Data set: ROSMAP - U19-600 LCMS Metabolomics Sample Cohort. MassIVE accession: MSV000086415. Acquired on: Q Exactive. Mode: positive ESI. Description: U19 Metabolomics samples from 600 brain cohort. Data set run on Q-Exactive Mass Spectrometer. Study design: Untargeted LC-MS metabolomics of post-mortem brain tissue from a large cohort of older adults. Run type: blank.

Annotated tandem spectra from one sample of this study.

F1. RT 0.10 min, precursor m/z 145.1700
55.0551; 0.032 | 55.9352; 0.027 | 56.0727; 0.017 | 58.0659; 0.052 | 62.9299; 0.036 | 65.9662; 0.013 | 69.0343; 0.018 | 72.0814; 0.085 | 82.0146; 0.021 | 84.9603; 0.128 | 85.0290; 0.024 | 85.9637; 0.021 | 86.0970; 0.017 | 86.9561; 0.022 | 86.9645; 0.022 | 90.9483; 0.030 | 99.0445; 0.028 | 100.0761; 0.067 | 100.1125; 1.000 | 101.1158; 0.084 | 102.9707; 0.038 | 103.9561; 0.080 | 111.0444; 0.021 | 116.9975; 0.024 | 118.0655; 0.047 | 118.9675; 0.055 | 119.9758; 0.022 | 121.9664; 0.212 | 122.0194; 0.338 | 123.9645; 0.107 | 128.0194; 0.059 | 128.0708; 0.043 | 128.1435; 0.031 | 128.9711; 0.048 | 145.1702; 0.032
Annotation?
Likely formula C8H20N2 ([M+H]+, ion C8H21N2+). Likely class: Organonitrogen compounds. Confidence 0.92.
Peaks: m/z 58.0659 C3H8N+ (C5H13N lost) | m/z 72.0814 C4H10N+ (C4H11N lost) | m/z 100.1125 C6H14N+ (C2H7N lost) | m/z 145.1702 precursor

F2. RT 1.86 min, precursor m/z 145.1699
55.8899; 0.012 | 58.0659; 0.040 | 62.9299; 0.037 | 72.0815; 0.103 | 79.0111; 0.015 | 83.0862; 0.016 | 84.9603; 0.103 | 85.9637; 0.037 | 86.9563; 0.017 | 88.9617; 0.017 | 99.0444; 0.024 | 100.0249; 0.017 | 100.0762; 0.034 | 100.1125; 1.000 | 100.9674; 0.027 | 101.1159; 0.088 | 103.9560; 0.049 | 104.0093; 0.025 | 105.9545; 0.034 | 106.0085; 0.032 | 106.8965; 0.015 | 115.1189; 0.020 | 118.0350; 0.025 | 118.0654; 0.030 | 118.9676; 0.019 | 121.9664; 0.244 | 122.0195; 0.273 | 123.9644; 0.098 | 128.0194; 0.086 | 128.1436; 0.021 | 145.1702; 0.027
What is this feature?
Likely formula C8H20N2 ([M+H]+, ion C8H21N2+). Likely class: Organonitrogen compounds. Confidence 0.91.
Peaks: m/z 72.0815 C4H10N+ (C4H11N lost) | m/z 100.1125 C6H14N+ (C2H7N lost) | m/z 145.1702 precursor
Structure candidates for C8H20N2 [M+H]+, most likely first: N,N'-diethylbutane-1,4-diamine, CCNCCCCNCC (0.32) | something else (0.68)

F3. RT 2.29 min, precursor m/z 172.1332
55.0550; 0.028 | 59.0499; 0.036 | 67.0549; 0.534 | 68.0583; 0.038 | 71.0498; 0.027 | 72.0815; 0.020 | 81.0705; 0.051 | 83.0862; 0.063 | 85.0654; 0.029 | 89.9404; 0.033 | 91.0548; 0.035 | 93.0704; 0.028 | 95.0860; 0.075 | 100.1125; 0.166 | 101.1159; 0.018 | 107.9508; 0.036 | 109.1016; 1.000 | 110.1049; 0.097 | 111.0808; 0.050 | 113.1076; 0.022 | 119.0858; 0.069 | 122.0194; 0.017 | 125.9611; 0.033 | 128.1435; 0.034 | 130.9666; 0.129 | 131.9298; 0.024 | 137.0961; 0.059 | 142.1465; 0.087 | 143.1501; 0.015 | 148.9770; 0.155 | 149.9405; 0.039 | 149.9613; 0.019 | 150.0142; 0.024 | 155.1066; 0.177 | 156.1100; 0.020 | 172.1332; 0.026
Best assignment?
Ion formula C9H18NO2+; adduct and structure open. Confidence 1.00.
Peaks: m/z 67.0549 C5H7+ | m/z 81.0705 C6H9+ (C3H9NO2 lost) | m/z 83.0862 C6H11+ (C3H7NO2 lost) | m/z 95.0860 C7H11+ (C2H7NO2 lost) | m/z 109.1016 C8H13+ (CH5NO2 lost) | m/z 111.0808 C7H11O+ (C2H7NO lost) | m/z 119.0858 C9H11+ (2 H2O + NH3 lost) | m/z 137.0961 C9H13O+ (H2O + NH3 lost) | m/z 155.1066 C9H15O2+ (NH3 lost) | m/z 172.1332 precursor

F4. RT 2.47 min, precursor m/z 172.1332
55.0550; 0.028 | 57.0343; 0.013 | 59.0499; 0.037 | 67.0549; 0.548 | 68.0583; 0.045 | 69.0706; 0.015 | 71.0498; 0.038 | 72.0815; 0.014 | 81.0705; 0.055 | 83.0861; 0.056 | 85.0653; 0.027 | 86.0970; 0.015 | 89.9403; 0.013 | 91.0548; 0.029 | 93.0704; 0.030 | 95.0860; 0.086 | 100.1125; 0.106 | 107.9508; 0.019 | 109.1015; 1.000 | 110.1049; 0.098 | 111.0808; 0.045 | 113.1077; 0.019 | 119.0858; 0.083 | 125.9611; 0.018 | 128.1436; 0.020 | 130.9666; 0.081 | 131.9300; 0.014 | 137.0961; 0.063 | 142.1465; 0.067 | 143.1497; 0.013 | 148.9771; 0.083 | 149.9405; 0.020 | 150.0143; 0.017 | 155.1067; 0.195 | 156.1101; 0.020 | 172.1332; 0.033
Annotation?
Ion formula C9H18NO2+; adduct and structure open. Confidence 1.00.
Peaks: m/z 67.0549 C5H7+ | m/z 81.0705 C6H9+ (C3H9NO2 lost) | m/z 83.0861 C6H11+ (C3H7NO2 lost) | m/z 95.0860 C7H11+ (C2H7NO2 lost) | m/z 109.1015 C8H13+ (CH5NO2 lost) | m/z 111.0808 C7H11O+ (C2H7NO lost) | m/z 119.0858 C9H11+ (2 H2O + NH3 lost) | m/z 137.0961 C9H13O+ (H2O + NH3 lost) | m/z 155.1067 C9H15O2+ (NH3 lost) | m/z 172.1332 precursor

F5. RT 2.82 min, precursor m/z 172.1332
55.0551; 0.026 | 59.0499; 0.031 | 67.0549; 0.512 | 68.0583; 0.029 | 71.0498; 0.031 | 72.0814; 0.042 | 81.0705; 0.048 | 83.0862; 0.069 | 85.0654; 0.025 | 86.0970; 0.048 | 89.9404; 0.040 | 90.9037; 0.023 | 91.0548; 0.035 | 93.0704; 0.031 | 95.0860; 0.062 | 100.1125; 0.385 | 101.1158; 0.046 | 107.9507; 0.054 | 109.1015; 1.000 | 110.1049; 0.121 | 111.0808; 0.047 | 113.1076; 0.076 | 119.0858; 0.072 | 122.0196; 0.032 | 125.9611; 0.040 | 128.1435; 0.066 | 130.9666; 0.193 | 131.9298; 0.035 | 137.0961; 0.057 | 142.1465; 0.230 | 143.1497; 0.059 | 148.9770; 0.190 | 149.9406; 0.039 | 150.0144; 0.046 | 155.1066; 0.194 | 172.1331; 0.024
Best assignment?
Ion formula C9H18NO2+; adduct and structure open. Confidence 1.00.
Peaks: m/z 67.0549 C5H7+ | m/z 81.0705 C6H9+ (C3H9NO2 lost) | m/z 83.0862 C6H11+ (C3H7NO2 lost) | m/z 95.0860 C7H11+ (C2H7NO2 lost) | m/z 109.1015 C8H13+ (CH5NO2 lost) | m/z 111.0808 C7H11O+ (C2H7NO lost) | m/z 119.0858 C9H11+ (2 H2O + NH3 lost) | m/z 137.0961 C9H13O+ (H2O + NH3 lost) | m/z 155.1066 C9H15O2+ (NH3 lost) | m/z 172.1331 precursor

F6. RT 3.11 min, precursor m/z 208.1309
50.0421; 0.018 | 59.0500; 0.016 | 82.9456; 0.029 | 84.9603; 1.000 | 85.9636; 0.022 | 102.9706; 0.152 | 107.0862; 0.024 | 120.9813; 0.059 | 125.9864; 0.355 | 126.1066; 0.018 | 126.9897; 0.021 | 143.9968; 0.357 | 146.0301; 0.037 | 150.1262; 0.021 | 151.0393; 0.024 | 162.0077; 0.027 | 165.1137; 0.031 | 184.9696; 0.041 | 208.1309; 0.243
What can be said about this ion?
Unknown.

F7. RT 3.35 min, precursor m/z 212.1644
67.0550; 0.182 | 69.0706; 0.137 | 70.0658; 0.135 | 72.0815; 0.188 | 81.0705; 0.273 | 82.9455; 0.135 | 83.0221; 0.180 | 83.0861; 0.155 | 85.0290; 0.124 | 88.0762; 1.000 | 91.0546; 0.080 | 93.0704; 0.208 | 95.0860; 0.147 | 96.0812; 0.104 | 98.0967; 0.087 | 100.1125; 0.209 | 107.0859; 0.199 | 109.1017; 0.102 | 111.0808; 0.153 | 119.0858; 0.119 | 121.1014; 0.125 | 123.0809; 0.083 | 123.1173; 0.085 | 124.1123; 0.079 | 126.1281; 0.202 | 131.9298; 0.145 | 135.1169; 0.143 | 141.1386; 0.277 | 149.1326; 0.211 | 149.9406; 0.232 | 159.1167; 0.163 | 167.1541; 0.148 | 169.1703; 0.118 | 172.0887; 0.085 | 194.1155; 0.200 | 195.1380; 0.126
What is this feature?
Ion formula C12H22NO2+; adduct and structure open. Confidence 1.00.
Peaks: m/z 67.0550 C5H7+ | m/z 69.0706 C5H9+ | m/z 81.0705 C6H9+ | m/z 83.0861 C6H11+ | m/z 85.0290 C4H5O2+ | m/z 91.0546 C7H7+ | m/z 93.0704 C7H9+ | m/z 95.0860 C7H11+ | m/z 107.0859 C8H11+ | m/z 109.1017 C8H13+ | m/z 111.0808 C7H11O+ | m/z 119.0858 C9H11+ (C3H11NO2 lost) | m/z 121.1014 C9H13+ (C3H9NO2 lost) | m/z 123.0809 C8H11O+ (C4H11NO lost) | m/z 123.1173 C9H15+ (C3H7NO2 lost) | m/z 135.1169 C10H15+ (C2H7NO2 lost) | m/z 149.1326 C11H17+ (CH5NO2 lost) | m/z 159.1167 C12H15+ (2 H2O + NH3 lost) | m/z 195.1380 C12H19O2+ (NH3 lost)

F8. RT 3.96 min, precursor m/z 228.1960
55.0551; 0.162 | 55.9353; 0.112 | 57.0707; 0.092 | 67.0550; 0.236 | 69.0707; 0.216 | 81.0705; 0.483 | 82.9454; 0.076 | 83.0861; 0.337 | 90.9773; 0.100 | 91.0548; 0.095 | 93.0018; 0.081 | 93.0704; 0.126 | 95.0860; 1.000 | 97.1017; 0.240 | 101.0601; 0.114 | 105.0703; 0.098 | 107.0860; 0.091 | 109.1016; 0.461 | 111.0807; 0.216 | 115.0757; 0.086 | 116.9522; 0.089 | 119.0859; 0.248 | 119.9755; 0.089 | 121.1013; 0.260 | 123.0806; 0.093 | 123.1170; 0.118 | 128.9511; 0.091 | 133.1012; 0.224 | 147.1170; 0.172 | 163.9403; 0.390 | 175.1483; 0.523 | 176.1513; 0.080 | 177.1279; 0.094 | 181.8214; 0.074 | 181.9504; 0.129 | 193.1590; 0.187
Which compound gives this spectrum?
Ion formula C13H26NO2+; adduct and structure open. Confidence 0.99.
Peaks: m/z 55.0551 C4H7+ | m/z 57.0707 C4H9+ | m/z 67.0550 C5H7+ | m/z 69.0707 C5H9+ | m/z 81.0705 C6H9+ | m/z 83.0861 C6H11+ | m/z 91.0548 C7H7+ | m/z 93.0704 C7H9+ | m/z 95.0860 C7H11+ | m/z 97.1017 C7H13+ | m/z 101.0601 C5H9O2+ | m/z 105.0703 C8H9+ | m/z 107.0860 C8H11+ | m/z 109.1016 C8H13+ | m/z 111.0807 C7H11O+ | m/z 115.0757 C6H11O2+ | m/z 119.0859 C9H11+ | m/z 121.1013 C9H13+ | m/z 123.0806 C8H11O+ | m/z 123.1170 C9H15+ | m/z 133.1012 C10H13+ (C3H13NO2 lost) | m/z 147.1170 C11H15+ (C2H11NO2 lost) | m/z 175.1483 C13H19+ (2 H2O + NH3 lost) | m/z 193.1590 C13H21O+ (H2O + NH3 lost)

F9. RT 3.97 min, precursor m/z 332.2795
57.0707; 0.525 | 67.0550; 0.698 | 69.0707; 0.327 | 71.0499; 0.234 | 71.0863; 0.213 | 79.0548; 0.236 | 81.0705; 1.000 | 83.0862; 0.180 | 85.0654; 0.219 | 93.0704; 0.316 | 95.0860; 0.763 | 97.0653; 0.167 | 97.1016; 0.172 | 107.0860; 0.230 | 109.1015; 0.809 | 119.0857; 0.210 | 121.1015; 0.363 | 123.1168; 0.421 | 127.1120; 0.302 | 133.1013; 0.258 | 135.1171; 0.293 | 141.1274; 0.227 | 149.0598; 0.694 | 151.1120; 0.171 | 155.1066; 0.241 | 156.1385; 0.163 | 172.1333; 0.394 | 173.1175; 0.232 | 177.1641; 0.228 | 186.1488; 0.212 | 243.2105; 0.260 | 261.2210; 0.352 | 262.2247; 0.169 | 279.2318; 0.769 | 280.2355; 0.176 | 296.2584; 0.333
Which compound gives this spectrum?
Ion formula C18H38NO4+; adduct and structure open. Confidence 1.00.
Peaks: m/z 57.0707 C4H9+ | m/z 67.0550 C5H7+ | m/z 69.0707 C5H9+ | m/z 71.0499 C4H7O+ | m/z 71.0863 C5H11+ | m/z 79.0548 C6H7+ | m/z 81.0705 C6H9+ | m/z 83.0862 C6H11+ | m/z 85.0654 C5H9O+ | m/z 93.0704 C7H9+ | m/z 95.0860 C7H11+ | m/z 97.0653 C6H9O+ | m/z 97.1016 C7H13+ | m/z 107.0860 C8H11+ | m/z 109.1015 C8H13+ | m/z 119.0857 C9H11+ | m/z 121.1015 C9H13+ | m/z 123.1168 C9H15+ | m/z 127.1120 C8H15O+ | m/z 133.1013 C10H13+ | m/z 135.1171 C10H15+ | m/z 141.1274 C9H17O+ | m/z 151.1120 C10H15O+ | m/z 155.1066 C9H15O2+ | m/z 156.1385 C9H18NO+ | m/z 172.1333 C9H18NO2+ | m/z 173.1175 C9H17O3+ | m/z 177.1641 C13H21+ | m/z 186.1488 C10H20NO2+ | m/z 243.2105 C18H27+ (H11NO4 lost) | m/z 261.2210 C18H29O+ (H9NO3 lost) | m/z 279.2318 C18H31O2+ (2 H2O + NH3 lost) | m/z 296.2584 C18H34NO2+ (2 H2O lost)

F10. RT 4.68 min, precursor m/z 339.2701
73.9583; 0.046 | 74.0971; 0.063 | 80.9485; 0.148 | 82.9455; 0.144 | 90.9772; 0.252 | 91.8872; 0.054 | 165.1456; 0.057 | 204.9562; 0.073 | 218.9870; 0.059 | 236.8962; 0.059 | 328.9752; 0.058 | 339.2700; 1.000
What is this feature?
No annotation.

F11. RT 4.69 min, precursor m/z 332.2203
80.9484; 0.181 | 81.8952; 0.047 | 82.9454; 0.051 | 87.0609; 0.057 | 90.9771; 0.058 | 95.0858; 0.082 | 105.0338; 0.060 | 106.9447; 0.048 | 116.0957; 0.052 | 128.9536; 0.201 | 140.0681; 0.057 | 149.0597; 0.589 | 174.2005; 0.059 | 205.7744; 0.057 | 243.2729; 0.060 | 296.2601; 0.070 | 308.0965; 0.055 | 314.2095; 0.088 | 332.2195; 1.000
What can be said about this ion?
Unassigned.

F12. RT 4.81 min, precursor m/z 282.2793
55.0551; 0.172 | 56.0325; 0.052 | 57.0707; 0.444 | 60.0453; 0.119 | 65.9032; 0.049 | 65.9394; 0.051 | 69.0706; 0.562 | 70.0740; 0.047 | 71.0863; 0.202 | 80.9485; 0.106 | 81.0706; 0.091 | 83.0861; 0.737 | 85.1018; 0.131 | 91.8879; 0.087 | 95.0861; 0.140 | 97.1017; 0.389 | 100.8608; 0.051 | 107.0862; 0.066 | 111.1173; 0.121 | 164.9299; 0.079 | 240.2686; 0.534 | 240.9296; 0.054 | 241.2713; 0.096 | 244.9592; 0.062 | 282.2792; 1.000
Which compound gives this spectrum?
Ion formula C18H36NO+; adduct and structure open. Confidence 1.00.
Peaks: m/z 55.0551 C4H7+ | m/z 57.0707 C4H9+ | m/z 60.0453 C2H6NO+ | m/z 69.0706 C5H9+ | m/z 71.0863 C5H11+ | m/z 81.0706 C6H9+ | m/z 83.0861 C6H11+ | m/z 85.1018 C6H13+ | m/z 95.0861 C7H11+ | m/z 97.1017 C7H13+ | m/z 107.0862 C8H11+ | m/z 111.1173 C8H15+ | m/z 240.2686 C16H34N+ (C2H2O lost) | m/z 282.2792 precursor
Structure candidates, most likely first: N-[(E)-hexadec-2-enyl]acetamide, CCCCCCCCCCCCCC=CCNC(C)=O as [M+H]+ (0.26) | N-[(2S,3R)-3-hydroxyhexadecan-2-yl]acetamide, CCCCCCCCCCCCCC(O)C(C)NC(C)=O as [M+H-H2O]+ (0.08) | something else (0.66)

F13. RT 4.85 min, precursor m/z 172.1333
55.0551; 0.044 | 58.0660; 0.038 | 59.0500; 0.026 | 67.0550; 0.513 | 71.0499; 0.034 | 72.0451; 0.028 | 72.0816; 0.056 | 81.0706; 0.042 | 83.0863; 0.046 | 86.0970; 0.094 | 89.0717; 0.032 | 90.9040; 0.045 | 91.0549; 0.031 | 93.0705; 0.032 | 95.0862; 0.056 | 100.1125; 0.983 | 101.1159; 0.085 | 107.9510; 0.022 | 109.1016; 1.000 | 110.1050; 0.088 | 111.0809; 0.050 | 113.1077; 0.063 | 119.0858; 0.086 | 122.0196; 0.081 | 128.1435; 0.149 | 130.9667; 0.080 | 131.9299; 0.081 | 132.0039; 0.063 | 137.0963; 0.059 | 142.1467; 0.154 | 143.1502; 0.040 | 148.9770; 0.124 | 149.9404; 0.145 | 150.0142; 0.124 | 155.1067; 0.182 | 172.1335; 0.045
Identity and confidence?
Ion formula C9H18NO2+; adduct and structure open. Confidence 1.00.
Peaks: m/z 55.0551 C4H7+ | m/z 67.0550 C5H7+ | m/z 81.0706 C6H9+ (C3H9NO2 lost) | m/z 83.0863 C6H11+ (C3H7NO2 lost) | m/z 95.0862 C7H11+ (C2H7NO2 lost) | m/z 109.1016 C8H13+ (CH5NO2 lost) | m/z 111.0809 C7H11O+ (C2H7NO lost) | m/z 119.0858 C9H11+ (2 H2O + NH3 lost) | m/z 137.0963 C9H13O+ (H2O + NH3 lost) | m/z 155.1067 C9H15O2+ (NH3 lost) | m/z 172.1335 precursor

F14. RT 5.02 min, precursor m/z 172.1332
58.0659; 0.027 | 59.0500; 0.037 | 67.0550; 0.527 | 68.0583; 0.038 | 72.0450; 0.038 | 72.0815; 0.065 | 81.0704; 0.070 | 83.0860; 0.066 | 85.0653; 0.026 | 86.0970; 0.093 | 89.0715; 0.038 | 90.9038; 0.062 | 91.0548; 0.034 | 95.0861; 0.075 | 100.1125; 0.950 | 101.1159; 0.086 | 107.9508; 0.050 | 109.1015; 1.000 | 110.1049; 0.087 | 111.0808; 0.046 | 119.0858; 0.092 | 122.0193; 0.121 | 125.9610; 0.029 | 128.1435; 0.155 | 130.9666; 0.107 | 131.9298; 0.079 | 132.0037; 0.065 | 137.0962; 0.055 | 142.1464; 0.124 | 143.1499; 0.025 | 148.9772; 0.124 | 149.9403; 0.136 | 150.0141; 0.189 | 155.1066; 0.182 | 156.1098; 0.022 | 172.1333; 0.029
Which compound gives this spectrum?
Ion formula C9H18NO2+; adduct and structure open. Confidence 1.00.
Peaks: m/z 67.0550 C5H7+ | m/z 81.0704 C6H9+ (C3H9NO2 lost) | m/z 83.0860 C6H11+ (C3H7NO2 lost) | m/z 95.0861 C7H11+ (C2H7NO2 lost) | m/z 109.1015 C8H13+ (CH5NO2 lost) | m/z 111.0808 C7H11O+ (C2H7NO lost) | m/z 119.0858 C9H11+ (2 H2O + NH3 lost) | m/z 137.0962 C9H13O+ (H2O + NH3 lost) | m/z 155.1066 C9H15O2+ (NH3 lost) | m/z 172.1333 precursor

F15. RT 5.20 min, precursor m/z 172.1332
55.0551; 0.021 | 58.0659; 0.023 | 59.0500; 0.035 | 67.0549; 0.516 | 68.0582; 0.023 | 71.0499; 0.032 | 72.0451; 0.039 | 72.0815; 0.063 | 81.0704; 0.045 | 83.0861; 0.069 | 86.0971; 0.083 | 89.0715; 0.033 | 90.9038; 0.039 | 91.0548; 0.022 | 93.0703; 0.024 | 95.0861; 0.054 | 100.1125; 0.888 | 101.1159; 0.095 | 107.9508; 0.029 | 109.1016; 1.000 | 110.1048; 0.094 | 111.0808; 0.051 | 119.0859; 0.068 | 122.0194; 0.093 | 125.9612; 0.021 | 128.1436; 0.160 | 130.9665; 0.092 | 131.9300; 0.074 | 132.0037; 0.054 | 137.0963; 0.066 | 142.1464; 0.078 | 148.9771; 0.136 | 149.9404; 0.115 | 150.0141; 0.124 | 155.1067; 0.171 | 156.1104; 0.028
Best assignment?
Ion formula C9H18NO2+; adduct and structure open. Confidence 1.00.
Peaks: m/z 67.0549 C5H7+ | m/z 81.0704 C6H9+ (C3H9NO2 lost) | m/z 83.0861 C6H11+ (C3H7NO2 lost) | m/z 95.0861 C7H11+ (C2H7NO2 lost) | m/z 109.1016 C8H13+ (CH5NO2 lost) | m/z 111.0808 C7H11O+ (C2H7NO lost) | m/z 119.0859 C9H11+ (2 H2O + NH3 lost) | m/z 137.0963 C9H13O+ (H2O + NH3 lost) | m/z 155.1067 C9H15O2+ (NH3 lost)

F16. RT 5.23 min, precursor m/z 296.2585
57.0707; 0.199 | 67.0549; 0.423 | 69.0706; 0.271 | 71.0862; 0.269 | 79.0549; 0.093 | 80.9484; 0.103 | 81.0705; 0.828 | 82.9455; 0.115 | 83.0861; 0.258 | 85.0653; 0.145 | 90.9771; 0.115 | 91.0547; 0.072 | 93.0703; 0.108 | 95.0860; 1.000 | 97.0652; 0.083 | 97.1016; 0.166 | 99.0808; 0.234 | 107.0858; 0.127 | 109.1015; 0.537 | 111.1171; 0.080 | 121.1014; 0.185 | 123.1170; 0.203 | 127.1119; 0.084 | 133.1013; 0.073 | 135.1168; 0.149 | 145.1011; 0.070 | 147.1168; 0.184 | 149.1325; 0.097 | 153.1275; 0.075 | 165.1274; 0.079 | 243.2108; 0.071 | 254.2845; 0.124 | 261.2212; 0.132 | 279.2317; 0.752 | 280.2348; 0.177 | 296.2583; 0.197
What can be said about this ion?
Ion formula C18H34NO2+; adduct and structure open. Confidence 0.99.
Peaks: m/z 57.0707 C4H9+ | m/z 67.0549 C5H7+ | m/z 69.0706 C5H9+ | m/z 71.0862 C5H11+ | m/z 79.0549 C6H7+ | m/z 81.0705 C6H9+ | m/z 83.0861 C6H11+ | m/z 85.0653 C5H9O+ | m/z 91.0547 C7H7+ | m/z 93.0703 C7H9+ | m/z 95.0860 C7H11+ | m/z 97.0652 C6H9O+ | m/z 97.1016 C7H13+ | m/z 99.0808 C6H11O+ | m/z 107.0858 C8H11+ | m/z 109.1015 C8H13+ | m/z 111.1171 C8H15+ | m/z 121.1014 C9H13+ | m/z 123.1170 C9H15+ | m/z 127.1119 C8H15O+ | m/z 133.1013 C10H13+ | m/z 135.1168 C10H15+ | m/z 145.1011 C11H13+ | m/z 147.1168 C11H15+ | m/z 149.1325 C11H17+ | m/z 153.1275 C10H17O+ | m/z 165.1274 C11H17O+ | m/z 243.2108 C18H27+ (2 H2O + NH3 lost) | m/z 261.2212 C18H29O+ (H2O + NH3 lost) | m/z 279.2317 C18H31O2+ (NH3 lost) | m/z 296.2583 precursor

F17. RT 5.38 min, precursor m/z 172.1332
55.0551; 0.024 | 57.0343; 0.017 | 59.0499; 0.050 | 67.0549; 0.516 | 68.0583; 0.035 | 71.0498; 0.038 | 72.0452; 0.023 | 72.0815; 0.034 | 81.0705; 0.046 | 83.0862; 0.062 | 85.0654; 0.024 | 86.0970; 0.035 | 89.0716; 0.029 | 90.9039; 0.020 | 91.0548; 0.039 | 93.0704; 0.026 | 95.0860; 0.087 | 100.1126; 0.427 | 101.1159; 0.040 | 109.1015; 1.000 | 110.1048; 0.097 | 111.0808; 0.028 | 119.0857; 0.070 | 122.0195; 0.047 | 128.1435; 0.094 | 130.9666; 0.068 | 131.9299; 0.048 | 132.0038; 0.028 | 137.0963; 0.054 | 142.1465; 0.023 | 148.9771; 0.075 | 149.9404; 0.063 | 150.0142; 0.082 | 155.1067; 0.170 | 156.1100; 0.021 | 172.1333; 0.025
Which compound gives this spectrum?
Ion formula C9H18NO2+; adduct and structure open. Confidence 1.00.
Peaks: m/z 59.0499 C3H7O+ | m/z 67.0549 C5H7+ | m/z 81.0705 C6H9+ (C3H9NO2 lost) | m/z 83.0862 C6H11+ (C3H7NO2 lost) | m/z 95.0860 C7H11+ (C2H7NO2 lost) | m/z 109.1015 C8H13+ (CH5NO2 lost) | m/z 119.0857 C9H11+ (2 H2O + NH3 lost) | m/z 137.0963 C9H13O+ (H2O + NH3 lost) | m/z 155.1067 C9H15O2+ (NH3 lost) | m/z 172.1333 precursor

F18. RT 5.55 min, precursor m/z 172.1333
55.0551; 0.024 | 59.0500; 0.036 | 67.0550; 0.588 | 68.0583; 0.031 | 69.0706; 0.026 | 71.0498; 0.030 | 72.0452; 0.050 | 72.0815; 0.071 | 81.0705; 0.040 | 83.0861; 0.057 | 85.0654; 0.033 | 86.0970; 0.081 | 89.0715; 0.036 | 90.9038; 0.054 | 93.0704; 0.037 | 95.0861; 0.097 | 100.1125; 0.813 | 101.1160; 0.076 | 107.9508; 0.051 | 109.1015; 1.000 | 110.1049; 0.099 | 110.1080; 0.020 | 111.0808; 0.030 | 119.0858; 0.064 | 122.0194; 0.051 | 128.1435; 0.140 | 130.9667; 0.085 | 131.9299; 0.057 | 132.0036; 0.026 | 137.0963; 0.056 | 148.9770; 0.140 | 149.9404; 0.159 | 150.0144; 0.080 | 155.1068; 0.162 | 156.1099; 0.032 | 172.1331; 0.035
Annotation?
Ion formula C9H18NO2+; adduct and structure open. Confidence 1.00.
Peaks: m/z 67.0550 C5H7+ | m/z 81.0705 C6H9+ (C3H9NO2 lost) | m/z 83.0861 C6H11+ (C3H7NO2 lost) | m/z 95.0861 C7H11+ (C2H7NO2 lost) | m/z 109.1015 C8H13+ (CH5NO2 lost) | m/z 119.0858 C9H11+ (2 H2O + NH3 lost) | m/z 137.0963 C9H13O+ (H2O + NH3 lost) | m/z 155.1068 C9H15O2+ (NH3 lost) | m/z 172.1331 precursor
